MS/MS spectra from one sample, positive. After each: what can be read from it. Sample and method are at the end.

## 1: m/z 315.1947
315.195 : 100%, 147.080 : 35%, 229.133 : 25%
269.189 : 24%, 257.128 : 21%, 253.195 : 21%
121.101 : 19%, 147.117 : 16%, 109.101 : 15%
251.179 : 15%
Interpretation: Composition C20H27O3+; not identified further. Estimated probability 0.99. tR 195 s.

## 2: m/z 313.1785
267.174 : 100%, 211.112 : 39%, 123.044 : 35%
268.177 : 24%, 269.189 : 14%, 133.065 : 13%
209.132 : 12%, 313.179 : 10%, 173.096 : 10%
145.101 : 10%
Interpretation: Composition C20H25O3+; not identified further. Estimated probability 1.00. tR 202 s.

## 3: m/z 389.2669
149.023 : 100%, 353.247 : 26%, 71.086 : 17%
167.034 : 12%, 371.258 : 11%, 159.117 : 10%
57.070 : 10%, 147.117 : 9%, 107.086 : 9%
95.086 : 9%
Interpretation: Composition C24H37O4+; not identified further. Estimated probability 0.99. tR 186 s.

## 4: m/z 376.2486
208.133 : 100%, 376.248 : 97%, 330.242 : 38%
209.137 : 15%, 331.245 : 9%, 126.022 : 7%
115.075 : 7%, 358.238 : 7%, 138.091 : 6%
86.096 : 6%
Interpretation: Likely formula C22H33NO4 ([M+H]+, ion C22H34NO4+). Estimated probability 0.91. tR 186 s.
Ranked candidates for C22H33NO4 [M+H]+: CC1(C(=O)O)CCCC2(C)C1CCC1(C)C3=C(CCC12)CN(CCO)C3=O (in silico) (12%); CC1(C(=O)O)CCCC2(C)C1CCC1(C)C3=C(CCC12)C(=O)N(CCO)C3 (in silico) (3%); something else (85%)

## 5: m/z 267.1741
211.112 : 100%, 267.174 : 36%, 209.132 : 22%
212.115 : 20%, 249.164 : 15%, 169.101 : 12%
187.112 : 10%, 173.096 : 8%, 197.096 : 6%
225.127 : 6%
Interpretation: Composition C19H23O+; not identified further. Estimated probability 0.99. tR 200 s.

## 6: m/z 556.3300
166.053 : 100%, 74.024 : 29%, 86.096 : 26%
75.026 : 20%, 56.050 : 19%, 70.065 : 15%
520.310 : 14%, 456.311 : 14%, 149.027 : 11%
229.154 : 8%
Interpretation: Likely formula C29H49NO7S ([M+H]+, ion C29H50NO7S+). Estimated probability 0.97. tR 201 s.
Ranked candidates for C29H49NO7S [M+H]+: CC(CCC(=O)NC(CCS(C)=O)C(=O)O)C1CCC2C3C(O)C(O)C4CC(O)CCC4(C)C3CCC12C (in silico) (15%); something else (85%)

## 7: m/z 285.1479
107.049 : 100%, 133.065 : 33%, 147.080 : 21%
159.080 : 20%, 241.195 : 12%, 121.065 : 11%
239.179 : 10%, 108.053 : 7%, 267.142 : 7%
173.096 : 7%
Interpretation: Composition C18H21O3+; not identified further. Estimated probability 1.00. tR 196 s.

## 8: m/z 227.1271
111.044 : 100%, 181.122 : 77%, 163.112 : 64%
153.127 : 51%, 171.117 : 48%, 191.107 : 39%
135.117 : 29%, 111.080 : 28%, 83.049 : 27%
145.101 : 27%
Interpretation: Likely formula C12H18O4 ([M+H]+, ion C12H19O4+). Estimated probability 0.83. tR 186 s.

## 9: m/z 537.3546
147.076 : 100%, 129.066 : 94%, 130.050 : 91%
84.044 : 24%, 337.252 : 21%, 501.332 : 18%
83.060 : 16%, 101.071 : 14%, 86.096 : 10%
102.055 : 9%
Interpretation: Level 2: Gln-CA | C29H48N2O7 | [M+H]+ | C(=O)(CCC(C)C1CCC2C3C(O)CC4CC(O)CCC4(C)C3CC(O)C12C)NC(CCC(N)=O)C(=O)O Ambiguous: Gln-aMCA (CC(CCC(=O)NC(CCC(N)=O)C(=O)O)C1CCC2C3C(O)C(O)C4CC(O)CCC4(C)C3CCC12C) fits too. tR 199 s.

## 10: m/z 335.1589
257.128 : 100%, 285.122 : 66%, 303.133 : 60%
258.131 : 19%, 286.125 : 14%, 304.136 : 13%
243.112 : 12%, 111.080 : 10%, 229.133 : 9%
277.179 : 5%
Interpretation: Likely formula C17H22N2O5 ([M+H]+, ion C17H23N2O5+). Estimated probability 0.97. tR 187 s.

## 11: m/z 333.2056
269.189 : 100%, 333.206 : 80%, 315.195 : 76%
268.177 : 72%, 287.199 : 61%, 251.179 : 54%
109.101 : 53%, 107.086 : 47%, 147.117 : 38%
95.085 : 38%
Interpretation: Likely formula C20H28O4 ([M+H]+, ion C20H29O4+). Estimated probability 0.92. tR 199 s.

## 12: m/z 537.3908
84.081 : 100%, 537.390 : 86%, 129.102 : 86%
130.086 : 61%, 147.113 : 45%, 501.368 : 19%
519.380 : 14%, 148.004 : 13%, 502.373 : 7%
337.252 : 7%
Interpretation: Likely formula C30H52N2O6 ([M+H]+, ion C30H53N2O6+). Class: Steroids and steroid derivatives. Estimated probability 0.98. tR 189 s.
Ranked candidates for C30H52N2O6 [M+H]+: Lys-bMCA, CC(CCC(=O)NC(CCCCN)C(=O)O)C1CCC2C3C(O)C(O)C4CC(O)CCC4(C)C3CCC12C (in silico) (7%); Lys-CA, CC(CCC(=O)NC(CCCCN)C(=O)O)C1CCC2C3C(O)CC4CC(O)CCC4(C)C3CC(O)C12C (5%); something else (88%)

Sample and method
Species: Mus musculus
Mass spectrometer: Q Exactive
Sample metadata: health: healthy; treatment: air (control); medium: high-fat diet; material: feces; time: age 13.5 weeks; genotype: Ldlr knockout; method: RPLC positive mode Q Exactive
Data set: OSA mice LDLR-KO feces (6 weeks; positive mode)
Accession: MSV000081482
